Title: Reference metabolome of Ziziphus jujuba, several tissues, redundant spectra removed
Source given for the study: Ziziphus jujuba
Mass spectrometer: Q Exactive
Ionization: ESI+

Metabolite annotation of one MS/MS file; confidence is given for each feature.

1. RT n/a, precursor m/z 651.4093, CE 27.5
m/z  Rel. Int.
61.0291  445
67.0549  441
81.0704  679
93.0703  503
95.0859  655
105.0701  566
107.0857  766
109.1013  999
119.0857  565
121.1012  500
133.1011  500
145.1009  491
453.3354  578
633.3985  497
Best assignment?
Ion formula C36H59O10+; adduct and structure open. Estimated probability 1.00.
Fragment ions: m/z 61.0291 C2H5O2+ | m/z 67.0549 C5H7+ | m/z 81.0704 C6H9+ | m/z 93.0703 C7H9+ | m/z 95.0859 C7H11+ | m/z 105.0701 C8H9+ | m/z 107.0857 C8H11+ | m/z 109.1013 C8H13+ | m/z 119.0857 C9H11+ | m/z 121.1012 C9H13+ | m/z 133.1011 C10H13+ | m/z 145.1009 C11H13+ | m/z 453.3354 C30H45O3+ | m/z 633.3985 C36H57O9+

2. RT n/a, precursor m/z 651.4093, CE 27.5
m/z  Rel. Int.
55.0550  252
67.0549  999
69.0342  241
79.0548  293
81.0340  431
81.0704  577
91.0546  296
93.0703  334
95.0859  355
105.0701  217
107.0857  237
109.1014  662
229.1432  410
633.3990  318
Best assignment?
Ion formula C36H59O10+; adduct and structure open. Estimated probability 0.99.
Fragment ions: m/z 55.0550 C4H7+ | m/z 67.0549 C5H7+ | m/z 69.0342 C4H5O+ | m/z 79.0548 C6H7+ | m/z 81.0340 C5H5O+ | m/z 81.0704 C6H9+ | m/z 91.0546 C7H7+ | m/z 93.0703 C7H9+ | m/z 95.0859 C7H11+ | m/z 105.0701 C8H9+ | m/z 107.0857 C8H11+ | m/z 109.1014 C8H13+ | m/z 229.1432 C12H21O4+ | m/z 633.3990 C36H57O9+

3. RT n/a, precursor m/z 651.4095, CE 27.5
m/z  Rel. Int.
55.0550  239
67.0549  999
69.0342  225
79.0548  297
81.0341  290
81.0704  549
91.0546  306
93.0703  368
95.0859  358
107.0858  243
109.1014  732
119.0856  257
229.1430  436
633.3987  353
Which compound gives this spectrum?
Ion formula C36H59O10+; adduct and structure open. Estimated probability 0.99.
Fragment ions: m/z 55.0550 C4H7+ | m/z 67.0549 C5H7+ | m/z 69.0342 C4H5O+ | m/z 79.0548 C6H7+ | m/z 81.0341 C5H5O+ | m/z 81.0704 C6H9+ | m/z 91.0546 C7H7+ | m/z 93.0703 C7H9+ | m/z 95.0859 C7H11+ | m/z 107.0858 C8H11+ | m/z 109.1014 C8H13+ | m/z 119.0856 C9H11+ | m/z 229.1430 C12H21O4+ | m/z 633.3987 C36H57O9+

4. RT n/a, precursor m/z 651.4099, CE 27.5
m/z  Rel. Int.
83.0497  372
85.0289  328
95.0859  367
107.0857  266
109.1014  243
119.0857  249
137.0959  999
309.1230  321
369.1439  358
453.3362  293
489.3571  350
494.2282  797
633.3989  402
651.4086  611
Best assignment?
Ion formula C36H59O10+; adduct and structure open. Estimated probability 1.00.
Fragment ions: m/z 83.0497 C5H7O+ | m/z 85.0289 C4H5O2+ | m/z 95.0859 C7H11+ | m/z 107.0857 C8H11+ | m/z 109.1014 C8H13+ | m/z 119.0857 C9H11+ | m/z 137.0959 C9H13O+ | m/z 453.3362 C30H45O3+ | m/z 489.3571 C30H49O5+ | m/z 633.3989 C36H57O9+ | m/z 651.4086 C36H59O10+ (precursor)

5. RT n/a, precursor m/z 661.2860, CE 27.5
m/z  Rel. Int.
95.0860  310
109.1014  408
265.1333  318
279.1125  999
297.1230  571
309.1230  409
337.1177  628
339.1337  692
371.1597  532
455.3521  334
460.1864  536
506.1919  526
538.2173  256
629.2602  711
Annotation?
C35H41N4O9+; most likely C35H40N4O9 as [M+H]+. No structure assigned. Likely class: Tetrapyrroles and derivatives. Estimated probability 0.94.
Fragment ions: m/z 95.0860 C7H11+ | m/z 109.1014 C8H13+ | m/z 265.1333 C17H17N2O+ | m/z 279.1125 C17H15N2O2+ | m/z 297.1230 C17H17N2O3+ | m/z 309.1230 C18H17N2O3+ | m/z 337.1177 C19H17N2O4+ | m/z 339.1337 C19H19N2O4+ | m/z 371.1597 C20H23N2O5+ | m/z 460.1864 C26H26N3O5+ | m/z 506.1919 C27H28N3O7+ | m/z 629.2602 C34H37N4O8+

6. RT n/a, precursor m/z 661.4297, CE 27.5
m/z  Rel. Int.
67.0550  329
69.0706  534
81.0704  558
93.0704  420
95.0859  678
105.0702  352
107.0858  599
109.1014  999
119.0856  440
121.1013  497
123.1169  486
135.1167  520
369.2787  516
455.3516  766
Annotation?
Ion formula C38H61O9+; adduct and structure open. Estimated probability 0.93.
Fragment ions: m/z 67.0550 C5H7+ | m/z 69.0706 C5H9+ | m/z 81.0704 C6H9+ | m/z 93.0704 C7H9+ | m/z 95.0859 C7H11+ | m/z 105.0702 C8H9+ | m/z 107.0858 C8H11+ | m/z 109.1014 C8H13+ | m/z 119.0856 C9H11+ | m/z 121.1013 C9H13+ | m/z 123.1169 C9H15+ | m/z 135.1167 C10H15+ | m/z 369.2787 C25H37O2+ | m/z 455.3516 C30H47O3+

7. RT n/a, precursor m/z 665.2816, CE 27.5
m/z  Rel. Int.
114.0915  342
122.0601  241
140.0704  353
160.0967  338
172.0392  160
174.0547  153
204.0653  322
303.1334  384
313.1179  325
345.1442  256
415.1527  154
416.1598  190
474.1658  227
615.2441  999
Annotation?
C34H41N4O10+; most likely C34H40N4O10 as [M+H]+. No structure assigned. Likely class: Tetrapyrroles and derivatives. Estimated probability 0.94.
Fragment ions: m/z 114.0915 C6H12NO+ | m/z 122.0601 C7H8NO+ | m/z 140.0704 C7H10NO2+ | m/z 160.0967 C7H14NO3+ | m/z 172.0392 C10H6NO2+ | m/z 174.0547 C10H8NO2+ | m/z 204.0653 C11H10NO3+ | m/z 303.1334 C16H19N2O4+ | m/z 313.1179 C17H17N2O4+ | m/z 345.1442 C18H21N2O5+ | m/z 415.1527 C24H21N3O4+• | m/z 416.1598 C24H22N3O4+ | m/z 474.1658 C26H24N3O6+ | m/z 615.2441 C33H35N4O8+

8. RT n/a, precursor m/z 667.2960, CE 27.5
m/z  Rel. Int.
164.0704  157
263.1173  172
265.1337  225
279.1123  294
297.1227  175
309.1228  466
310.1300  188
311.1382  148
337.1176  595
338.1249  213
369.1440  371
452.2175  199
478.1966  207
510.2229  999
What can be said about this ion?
C34H43N4O10+; most likely C34H42N4O10 as [M+H]+. No structure assigned. Estimated probability 0.93.
Fragment ions: m/z 164.0704 C9H10NO2+ | m/z 263.1173 C17H15N2O+ | m/z 265.1337 C17H17N2O+ | m/z 279.1123 C17H15N2O2+ | m/z 309.1228 C18H17N2O3+ | m/z 337.1176 C19H17N2O4+ | m/z 338.1249 C16H20NO7+ | m/z 369.1440 C20H21N2O5+ | m/z 452.2175 C25H30N3O5+ | m/z 478.1966 C26H28N3O6+ | m/z 510.2229 C27H32N3O7+
Possible structures for C34H42N4O10 [M+H]+ (probability): COC(=O)C1C(=O)C2=C(C)C(CC3NC(=O)C(C)=C3CCO)=NC2C1c1[nH]c(CC2NC(=O)C(C(O)CO)=C2C)c(C)c1CCC(=O)O 0.15 | not listed 0.85
